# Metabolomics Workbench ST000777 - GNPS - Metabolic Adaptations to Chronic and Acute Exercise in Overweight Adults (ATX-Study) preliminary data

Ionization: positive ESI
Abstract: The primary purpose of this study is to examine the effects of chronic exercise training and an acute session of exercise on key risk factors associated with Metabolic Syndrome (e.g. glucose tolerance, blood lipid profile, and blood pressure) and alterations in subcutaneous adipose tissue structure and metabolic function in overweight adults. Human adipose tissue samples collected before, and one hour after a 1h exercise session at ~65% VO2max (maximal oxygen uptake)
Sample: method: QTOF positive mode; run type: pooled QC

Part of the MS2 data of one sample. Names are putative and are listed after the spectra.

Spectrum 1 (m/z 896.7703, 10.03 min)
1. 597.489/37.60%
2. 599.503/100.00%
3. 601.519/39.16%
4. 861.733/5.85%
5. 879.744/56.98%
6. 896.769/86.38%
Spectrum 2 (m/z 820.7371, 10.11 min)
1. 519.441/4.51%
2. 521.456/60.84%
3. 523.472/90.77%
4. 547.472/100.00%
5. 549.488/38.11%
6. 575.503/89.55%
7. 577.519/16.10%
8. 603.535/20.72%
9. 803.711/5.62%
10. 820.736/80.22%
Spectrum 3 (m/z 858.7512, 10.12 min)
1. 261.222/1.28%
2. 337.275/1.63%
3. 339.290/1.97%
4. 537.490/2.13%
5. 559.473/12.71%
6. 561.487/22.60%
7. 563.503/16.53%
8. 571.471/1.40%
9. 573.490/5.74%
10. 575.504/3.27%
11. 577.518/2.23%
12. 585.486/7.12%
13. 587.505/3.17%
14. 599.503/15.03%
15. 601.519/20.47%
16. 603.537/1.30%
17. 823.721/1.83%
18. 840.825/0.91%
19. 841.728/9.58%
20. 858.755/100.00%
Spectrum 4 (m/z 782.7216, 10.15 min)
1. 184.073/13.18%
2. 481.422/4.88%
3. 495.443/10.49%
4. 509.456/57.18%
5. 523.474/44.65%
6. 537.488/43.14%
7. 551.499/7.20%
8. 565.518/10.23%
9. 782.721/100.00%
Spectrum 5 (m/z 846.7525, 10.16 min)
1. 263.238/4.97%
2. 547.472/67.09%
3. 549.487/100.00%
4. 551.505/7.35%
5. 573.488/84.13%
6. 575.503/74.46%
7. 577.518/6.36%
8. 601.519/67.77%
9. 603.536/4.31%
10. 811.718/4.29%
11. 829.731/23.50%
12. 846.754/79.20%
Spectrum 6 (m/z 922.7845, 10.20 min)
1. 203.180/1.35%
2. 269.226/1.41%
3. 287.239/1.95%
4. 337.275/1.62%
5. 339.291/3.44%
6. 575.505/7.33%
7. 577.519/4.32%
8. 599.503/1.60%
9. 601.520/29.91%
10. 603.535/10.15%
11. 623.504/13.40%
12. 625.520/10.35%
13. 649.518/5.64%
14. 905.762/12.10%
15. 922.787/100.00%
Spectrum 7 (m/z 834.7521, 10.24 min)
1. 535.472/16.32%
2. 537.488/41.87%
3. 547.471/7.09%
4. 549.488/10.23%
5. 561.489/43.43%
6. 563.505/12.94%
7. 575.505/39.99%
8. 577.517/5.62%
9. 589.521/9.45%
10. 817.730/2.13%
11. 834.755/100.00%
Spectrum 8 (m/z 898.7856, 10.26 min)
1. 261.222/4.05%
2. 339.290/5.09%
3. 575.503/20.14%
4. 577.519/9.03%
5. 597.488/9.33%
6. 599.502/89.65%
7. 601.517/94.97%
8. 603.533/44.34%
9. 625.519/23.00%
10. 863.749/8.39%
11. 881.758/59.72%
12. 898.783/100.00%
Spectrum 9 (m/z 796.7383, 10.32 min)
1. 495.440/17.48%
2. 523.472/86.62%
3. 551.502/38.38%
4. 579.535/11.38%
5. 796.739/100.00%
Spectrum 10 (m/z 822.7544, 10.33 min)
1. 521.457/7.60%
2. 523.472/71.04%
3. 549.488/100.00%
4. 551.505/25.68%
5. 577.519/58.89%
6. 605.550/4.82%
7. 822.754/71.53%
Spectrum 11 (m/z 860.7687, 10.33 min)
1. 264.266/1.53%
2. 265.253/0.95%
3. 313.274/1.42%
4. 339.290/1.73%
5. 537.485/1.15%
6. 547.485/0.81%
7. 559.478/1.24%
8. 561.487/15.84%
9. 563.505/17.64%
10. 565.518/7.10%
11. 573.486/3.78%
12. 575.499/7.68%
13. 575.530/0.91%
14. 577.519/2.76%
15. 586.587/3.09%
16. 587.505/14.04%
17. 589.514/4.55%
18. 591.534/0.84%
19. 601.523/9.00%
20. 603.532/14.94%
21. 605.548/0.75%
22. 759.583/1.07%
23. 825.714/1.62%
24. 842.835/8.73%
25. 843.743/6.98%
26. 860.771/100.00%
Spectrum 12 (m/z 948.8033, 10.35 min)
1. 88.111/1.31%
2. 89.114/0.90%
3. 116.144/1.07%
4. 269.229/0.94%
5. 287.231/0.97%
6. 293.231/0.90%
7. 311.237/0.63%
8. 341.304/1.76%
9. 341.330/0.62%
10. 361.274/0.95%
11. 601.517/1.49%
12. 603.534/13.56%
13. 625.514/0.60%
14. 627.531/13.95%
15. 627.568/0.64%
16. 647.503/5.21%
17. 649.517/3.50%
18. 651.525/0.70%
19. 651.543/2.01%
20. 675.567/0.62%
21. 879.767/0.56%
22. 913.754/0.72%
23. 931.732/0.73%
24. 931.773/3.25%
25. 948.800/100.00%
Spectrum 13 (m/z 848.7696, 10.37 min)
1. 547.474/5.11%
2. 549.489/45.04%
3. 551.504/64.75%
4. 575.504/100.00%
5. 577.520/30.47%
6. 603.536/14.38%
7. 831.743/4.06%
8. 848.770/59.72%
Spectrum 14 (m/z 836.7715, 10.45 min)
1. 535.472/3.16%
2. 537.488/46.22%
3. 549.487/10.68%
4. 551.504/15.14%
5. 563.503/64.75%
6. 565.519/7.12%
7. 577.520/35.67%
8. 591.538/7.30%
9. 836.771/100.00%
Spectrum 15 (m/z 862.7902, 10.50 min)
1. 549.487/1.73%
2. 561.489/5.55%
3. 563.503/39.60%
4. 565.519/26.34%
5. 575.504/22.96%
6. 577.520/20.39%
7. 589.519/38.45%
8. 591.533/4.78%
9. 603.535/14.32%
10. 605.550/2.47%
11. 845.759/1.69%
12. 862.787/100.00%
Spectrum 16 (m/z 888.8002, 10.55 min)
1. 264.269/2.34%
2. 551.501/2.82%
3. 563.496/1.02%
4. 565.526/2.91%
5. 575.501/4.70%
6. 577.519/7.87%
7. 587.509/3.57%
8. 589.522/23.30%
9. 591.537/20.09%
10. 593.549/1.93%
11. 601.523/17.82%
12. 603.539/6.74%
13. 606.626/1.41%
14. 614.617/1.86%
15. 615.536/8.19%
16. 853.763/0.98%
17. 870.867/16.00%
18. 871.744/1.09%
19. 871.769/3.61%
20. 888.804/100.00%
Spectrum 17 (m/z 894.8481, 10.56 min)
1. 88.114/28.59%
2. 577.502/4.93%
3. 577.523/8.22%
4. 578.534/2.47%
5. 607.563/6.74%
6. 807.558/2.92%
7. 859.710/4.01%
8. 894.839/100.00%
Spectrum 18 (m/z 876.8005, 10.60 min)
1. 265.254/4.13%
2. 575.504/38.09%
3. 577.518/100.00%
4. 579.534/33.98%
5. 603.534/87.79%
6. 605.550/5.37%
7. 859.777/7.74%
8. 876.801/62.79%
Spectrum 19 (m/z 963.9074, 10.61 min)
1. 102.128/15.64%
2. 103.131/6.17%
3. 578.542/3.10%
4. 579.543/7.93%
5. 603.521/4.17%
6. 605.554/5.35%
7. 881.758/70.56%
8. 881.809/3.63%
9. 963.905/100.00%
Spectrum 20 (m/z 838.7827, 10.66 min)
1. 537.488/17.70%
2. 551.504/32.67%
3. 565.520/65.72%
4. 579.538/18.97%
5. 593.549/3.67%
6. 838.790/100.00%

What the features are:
1 (896.7703): Lipid: TG 54:6 (C57H98O6, [M+NH4]+). Only the total of carbons and double bonds is known.
Annotated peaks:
- 597.489 = C39H65O4+
- 599.503 = C39H67O4+
- 601.519 = C39H69O4+
- 861.733 = C57H97O5+ (loss of H2O + NH3)
- 879.744 = C57H99O6+ (loss of NH3)
- 896.769 = C57H102NO6+ precursor
2 (820.7371): triacylglycerol; TG 48:2; C51H94O6; [M+NH4]+. Sum composition; the individual chains are not resolved.
Annotated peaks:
- 519.441 = C33H59O4+
- 521.456 = C33H61O4+
- 523.472 = C33H63O4+
- 547.472 = C35H63O4+
- 549.488 = C35H65O4+
- 575.503 = C37H67O4+
- 577.519 = C37H69O4+
- 603.535 = C39H71O4+
- 803.711 = C51H95O6+ (loss of NH3)
- 820.736 = C51H98NO6+ precursor
3 (858.7512): [M+NH4]+ of TG 51:4, C54H96O6 (rule-based lipid annotation).
Annotated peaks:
- 261.222 = C18H29O+
- 337.275 = C21H37O3+
- 339.290 = C21H39O3+
- 537.490 = C34H65O4+
- 559.473 = C36H63O4+
- 561.487 = C36H65O4+
- 563.503 = C36H67O4+
- 571.471 = C37H63O4+
- 573.490 = C37H65O4+
- 575.504 = C37H67O4+
- 577.518 = C37H69O4+
- 585.486 = C38H65O4+
- 587.505 = C38H67O4+
- 599.503 = C39H67O4+
- 601.519 = C39H69O4+
- 603.537 = C39H71O4+
- 823.721 = C54H95O5+ (loss of H2O + NH3)
- 841.728 = C54H97O6+ (loss of NH3)
- 858.755 = C54H100NO6+ precursor
4 (782.7216): Level 3: TG 45:0 | C48H92O6 | [M+NH4]+.
Annotated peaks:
- 495.443 = C31H59O4+
- 509.456 = C32H61O4+
- 523.474 = C33H63O4+
- 537.488 = C34H65O4+
- 565.518 = C36H69O4+
- 782.721 = C48H96NO6+ precursor
5 (846.7525): [M+NH4]+ of TG 50:3, C53H96O6 (rule-based lipid annotation).
Annotated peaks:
- 263.238 = C18H31O+
- 547.472 = C35H63O4+
- 549.487 = C35H65O4+
- 551.505 = C35H67O4+
- 573.488 = C37H65O4+
- 575.503 = C37H67O4+
- 577.518 = C37H69O4+
- 601.519 = C39H69O4+
- 603.536 = C39H71O4+
- 811.718 = C53H95O5+ (loss of H2O + NH3)
- 829.731 = C53H97O6+ (loss of NH3)
- 846.754 = C53H100NO6+ precursor
6 (922.7845): Level 3: TG 56:7 | C59H100O6 | [M+NH4]+. Only the total of carbons and double bonds is known.
Annotated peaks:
- 203.180 = C15H23+
- 269.226 = C20H29+
- 287.239 = C20H31O+
- 337.275 = C21H37O3+
- 339.291 = C21H39O3+
- 575.505 = C37H67O4+
- 577.519 = C37H69O4+
- 599.503 = C39H67O4+
- 601.520 = C39H69O4+
- 603.535 = C39H71O4+
- 623.504 = C41H67O4+
- 625.520 = C41H69O4+
- 649.518 = C43H69O4+
- 905.762 = C59H101O6+ (loss of NH3)
- 922.787 = C59H104NO6+ precursor
7 (834.7521): Lipid: TG 49:2 (C52H96O6, [M+NH4]+).
Annotated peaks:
- 535.472 = C34H63O4+
- 537.488 = C34H65O4+
- 547.471 = C35H63O4+
- 549.488 = C35H65O4+
- 561.489 = C36H65O4+
- 563.505 = C36H67O4+
- 575.505 = C37H67O4+
- 589.521 = C38H69O4+
- 817.730 = C52H97O6+ (loss of NH3)
- 834.755 = C52H100NO6+ precursor
8 (898.7856): Level 3: TG 54:5 | C57H100O6 | [M+NH4]+.
Annotated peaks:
- 261.222 = C18H29O+
- 339.290 = C21H39O3+
- 575.503 = C37H67O4+
- 577.519 = C37H69O4+
- 597.488 = C39H65O4+
- 599.502 = C39H67O4+
- 601.517 = C39H69O4+
- 603.533 = C39H71O4+
- 625.519 = C41H69O4+
- 863.749 = C57H99O5+ (loss of H2O + NH3)
- 881.758 = C57H101O6+ (loss of NH3)
- 898.783 = C57H104NO6+ precursor
9 (796.7383): Level 3: TG 46:0 | C49H94O6 | [M+NH4]+.
Annotated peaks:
- 495.440 = C31H59O4+
- 523.472 = C33H63O4+
- 579.535 = C37H71O4+
- 796.739 = C49H98NO6+ precursor
10 (822.7544): [M+NH4]+ of TG 48:1, C51H96O6 (rule-based lipid annotation).
Annotated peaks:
- 521.457 = C33H61O4+
- 523.472 = C33H63O4+
- 549.488 = C35H65O4+
- 551.505 = C35H67O4+
- 577.519 = C37H69O4+
- 605.550 = C39H73O4+
- 822.754 = C51H100NO6+ precursor
11 (860.7687): Lipid: TG 51:3 (C54H98O6, [M+NH4]+). Only the total of carbons and double bonds is known.
Annotated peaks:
- 265.253 = C18H33O+
- 313.274 = C19H37O3+
- 339.290 = C21H39O3+
- 559.478 = C36H63O4+
- 561.487 = C36H65O4+
- 563.505 = C36H67O4+
- 565.518 = C36H69O4+
- 573.486 = C37H65O4+
- 577.519 = C37H69O4+
- 587.505 = C38H67O4+
- 591.534 = C38H71O4+
- 601.523 = C39H69O4+
- 843.743 = C54H99O6+ (loss of NH3)
- 860.771 = C54H102NO6+ precursor
12 (948.8033): Level 3: TG 58:8 | C61H102O6 | [M+NH4]+.
Annotated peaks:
- 116.144 = C7H18N+
- 269.229 = C20H29+
- 311.237 = C22H31O+
- 361.274 = C23H37O3+
- 603.534 = C39H71O4+
- 647.503 = C43H67O4+
- 651.543 = C39H73NO6+•
- 931.773 = C61H103O6+ (loss of NH3)
- 948.800 = C61H106NO6+ precursor
13 (848.7696): [M+NH4]+ of TG 50:2, C53H98O6 (rule-based lipid annotation).
Annotated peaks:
- 547.474 = C35H63O4+
- 549.489 = C35H65O4+
- 551.504 = C35H67O4+
- 575.504 = C37H67O4+
- 577.520 = C37H69O4+
- 603.536 = C39H71O4+
- 831.743 = C53H99O6+ (loss of NH3)
- 848.770 = C53H102NO6+ precursor
14 (836.7715): triacylglycerol; TG 49:1; C52H98O6; [M+NH4]+.
Annotated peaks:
- 535.472 = C34H63O4+
- 537.488 = C34H65O4+
- 549.487 = C35H65O4+
- 551.504 = C35H67O4+
- 563.503 = C36H67O4+
- 565.519 = C36H69O4+
- 577.520 = C37H69O4+
- 591.538 = C38H71O4+
- 836.771 = C52H102NO6+ precursor
15 (862.7902): Lipid: TG 51:2 (C54H100O6, [M+NH4]+).
Annotated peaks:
- 549.487 = C35H65O4+
- 561.489 = C36H65O4+
- 563.503 = C36H67O4+
- 565.519 = C36H69O4+
- 575.504 = C37H67O4+
- 577.520 = C37H69O4+
- 589.519 = C38H69O4+
- 591.533 = C38H71O4+
- 603.535 = C39H71O4+
- 605.550 = C39H73O4+
- 845.759 = C54H101O6+ (loss of NH3)
- 862.787 = C54H104NO6+ precursor
16 (888.8002): [M+NH4]+ of TG 53:3, C56H102O6 (rule-based lipid annotation).
Annotated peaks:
- 264.269 = C18H34N+
- 577.519 = C37H69O4+
- 587.509 = C38H67O4+
- 589.522 = C38H69O4+
- 591.537 = C38H71O4+
- 593.549 = C38H73O4+
- 601.523 = C39H69O4+
- 603.539 = C39H71O4+
- 615.536 = C40H71O4+
- 853.763 = C56H101O5+ (loss of H2O + NH3)
- 888.804 = C56H106NO6+ precursor
17 (894.8481): Not annotated.
18 (876.8005): Lipid: TG 52:2 (C55H102O6, [M+NH4]+). Only the total of carbons and double bonds is known.
Annotated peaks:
- 265.254 = C18H33O+
- 575.504 = C37H67O4+
- 577.518 = C37H69O4+
- 579.534 = C37H71O4+
- 603.534 = C39H71O4+
- 605.550 = C39H73O4+
- 859.777 = C55H103O6+ (loss of NH3)
- 876.801 = C55H106NO6+ precursor
19 (963.9074): No annotation.
20 (838.7827): [M+NH4]+ of TG 49:0, C52H100O6 (rule-based lipid annotation).
Annotated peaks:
- 537.488 = C34H65O4+
- 551.504 = C35H67O4+
- 565.520 = C36H69O4+
- 579.538 = C37H71O4+
- 593.549 = C38H73O4+
- 838.790 = C52H104NO6+ precursor
